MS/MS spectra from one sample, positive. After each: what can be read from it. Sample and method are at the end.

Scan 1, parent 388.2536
87.0445 / 0.043 [C4H7O2+]
89.0602 / 1.000 [C4H9O2+ (*CCOCCO)]
133.0858 / 0.490 [C6H13O3+ (*CCOCCOCCO)]
177.1118 / 0.150 [C8H17O4+ (*CCOCCOCCOCCO)]
221.1381 / 0.022
283.1741 / 0.025
327.2014 / 0.026
371.2271 / 0.596
372.2306 / 0.057
388.2541 / 0.050 [precursor]
What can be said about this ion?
C16H34O9, seen as [M+NH4]+; assigned to Octaethylene glycol, OCCOCCOCCOCCOCCOCCOCCOCCO. Observed at 108 s.
Chance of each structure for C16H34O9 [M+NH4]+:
Octaethylene glycol, OCCOCCOCCOCCOCCOCCOCCOCCO: 0.92
other: 0.08

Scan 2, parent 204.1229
56.0503 / 0.064 [C3H6N+]
60.0815 / 0.143 [C3H10N+]
70.0658 / 0.052 [C4H8N+]
71.0611 / 0.020
84.0813 / 0.028
84.9603 / 0.025
85.0289 / 1.000 [C4H5O2+]
88.0873 / 0.022
116.0708 / 0.039
118.0652 / 0.029
142.0862 / 0.021
144.1018 / 0.038
145.0493 / 0.153 [C6H9O4+]
146.0601 / 0.110
149.0231 / 0.043
158.1288 / 0.022
159.0916 / 0.030
187.0859 / 0.035
188.0703 / 0.195
204.1229 / 0.404 [precursor]
What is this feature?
Ion formula C9H18NO4+; adduct and structure open. Likely class: Carboxylic acids and derivatives. Observed at 112 s.

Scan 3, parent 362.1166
93.0704 / 0.049 [C7H9+]
97.0651 / 0.030 [C6H9O+]
99.0443 / 0.034 [C5H7O2+]
101.0598 / 0.019
113.0598 / 0.028 [C6H9O2+]
120.0808 / 0.280 [C8H10N+]
121.0887 / 0.026
136.0756 / 0.131 [C8H10NO+ (*c1ncc(C)c(OC)c1C)]
149.0708 / 0.424 [C8H9N2O+ (*c1nc2ccc(OC)cc2[nH]1)]
150.0911 / 0.343 [C9H12NO+ (*Cc1ncc(C)c(OC)c1C)]
151.0990 / 0.143 [C9H13NO+•]
152.0703 / 0.076 [C8H10NO2+]
166.0860 / 0.131 [C9H12NO2+]
167.0269 / 0.026 [C7H7N2OS+]
167.0934 / 0.028
168.1016 / 0.602 [C9H14NO2+]
169.1055 / 0.012
179.0269 / 0.024 [C8H7N2OS+]
184.0964 / 0.023
195.0222 / 0.218 [C8H7N2O2S+]
196.0425 / 0.050 [C9H10NO2S+]
214.0528 / 0.259
268.1078 / 0.040 [C15H14N3O2+]
283.1319 / 0.062 [C16H17N3O2+•]
298.1548 / 0.250
362.1163 / 1.000 [precursor]
What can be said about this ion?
C17H19N3O4S, seen as [M+H]+; assigned to Omeprazole sulfone, COc1ccc2nc(S(=O)(=O)Cc3ncc(C)c(OC)c3C)[nH]c2c1. Likely class: Benzimidazoles. Observed at 115 s.
Chance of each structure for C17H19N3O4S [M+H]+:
Omeprazole sulfone, COc1ccc2nc(S(=O)(=O)Cc3ncc(C)c(OC)c3C)[nH]c2c1: 0.93
other: 0.07

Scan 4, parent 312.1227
90.0554 / 0.195 [C3H8NO2+]
118.0863 / 0.141
178.0775 / 0.090
179.0852 / 1.000 [C14H11+]
180.0887 / 0.069
195.1381 / 0.024
What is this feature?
C18H18NO4+; most likely C18H17NO4 as [M+H]+. No structure assigned. Likely class: Fluorenes. Observed at 123 s.
Chance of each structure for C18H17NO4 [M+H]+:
Fmoc-Ala-OH, CC(NC(=O)OCC1c2ccccc2-c2ccccc21)C(=O)O: 0.46
Fmoc-Sar-OH, CN(CC(=O)O)C(=O)OCC1c2ccccc2-c2ccccc21: 0.07
O=C(O)CCNC(=O)OCC1c2ccccc2-c2ccccc21: 0.06
CC(NC(=O)OCC1C=Cc2cc3ccccc3cc21)C(=O)O: 0.04
other: 0.37

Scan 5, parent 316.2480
60.0815 / 0.084 [C3H10N+]
71.0859 / 0.020
85.0289 / 1.000 [C4H5O2+]
92.0201 / 0.024
102.0918 / 0.040 [C5H12NO+]
155.1428 / 0.025
195.1373 / 0.038
231.0553 / 0.202
257.1745 / 0.078 [C14H25O4+]
269.1277 / 0.021
289.0607 / 0.225
316.2477 / 0.499 [precursor]
Which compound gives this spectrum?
[M+H]+ of CAR 10:0, C17H33NO4 (rule-based lipid annotation). The spectrum gives chain length, not branching or attachment site. Observed at 124 s.

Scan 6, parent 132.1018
69.0705 / 0.050 [C5H9+]
79.0549 / 0.020
86.0969 / 1.000 [C5H12N+]
87.1002 / 0.038
89.0601 / 0.041 [C4H9O2+]
90.0554 / 0.053 [C3H8NO2+]
91.0546 / 0.154
105.0701 / 0.128
114.1027 / 0.024
123.0804 / 0.027
132.1019 / 0.023 [precursor]
What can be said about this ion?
C6H14NO2+; most likely C6H13NO2 as [M+H]+. No structure assigned. Observed at 125 s.
Chance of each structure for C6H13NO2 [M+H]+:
Leucine, CC(C)CC(N)C(=O)O: 0.15
Isoleucine, CCC(C)C(N)C(=O)O: 0.04
Norleucine, CCCCC(N)C(=O)O: 0.04
other: 0.77

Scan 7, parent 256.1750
89.0602 / 1.000 [C4H9O2+ (*CCOCCO)]
90.0635 / 0.027
109.1015 / 0.032
116.9684 / 0.021
133.0859 / 0.617 [C6H13O3+ (*CCOCCOCCO)]
151.0965 / 0.055 [C6H15O4+ (*OCCOCCOCCO)]
177.1121 / 0.101 [C8H17O4+ (*CCOCCOCCOCCO)]
195.1223 / 0.041 [C8H19O5+ (*OCCOCCOCCOCCO)]
195.1384 / 0.108
239.1485 / 0.716
240.1518 / 0.037
Best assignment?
C10H22O6, seen as [M+NH4]+; assigned to pentaethylene glycol, OCCOCCOCCOCCOCCO. Observed at 126 s.
Chance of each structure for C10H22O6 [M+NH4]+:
pentaethylene glycol, OCCOCCOCCOCCOCCO: 0.91
other: 0.09

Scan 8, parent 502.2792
70.0658 / 0.091 [C4H8N+]
72.0814 / 0.204 [C4H10N+]
86.0969 / 0.021
86.9090 / 0.021
87.0922 / 0.111 [C4H11N2+]
88.0761 / 1.000 [C4H10NO+]
88.1125 / 0.038
89.0714 / 0.023
89.1077 / 0.210 [C4H13N2+]
107.0859 / 0.029
119.0856 / 0.572 [C9H11+]
135.0803 / 0.097 [C9H11O+]
281.1392 / 0.022
415.2111 / 0.108 [C23H26F3N4+]
502.2770 / 0.036 [precursor]
What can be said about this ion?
Level 4: C27H34F3N5O | [M+H]+. Observed at 126 s.

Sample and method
Mass spectrometer: Q-Exactive MS
Study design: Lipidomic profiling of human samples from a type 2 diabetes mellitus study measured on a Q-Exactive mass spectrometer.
This injection: run type: pooled QC
Title: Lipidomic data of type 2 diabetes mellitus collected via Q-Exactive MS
Keywords: metabolomics
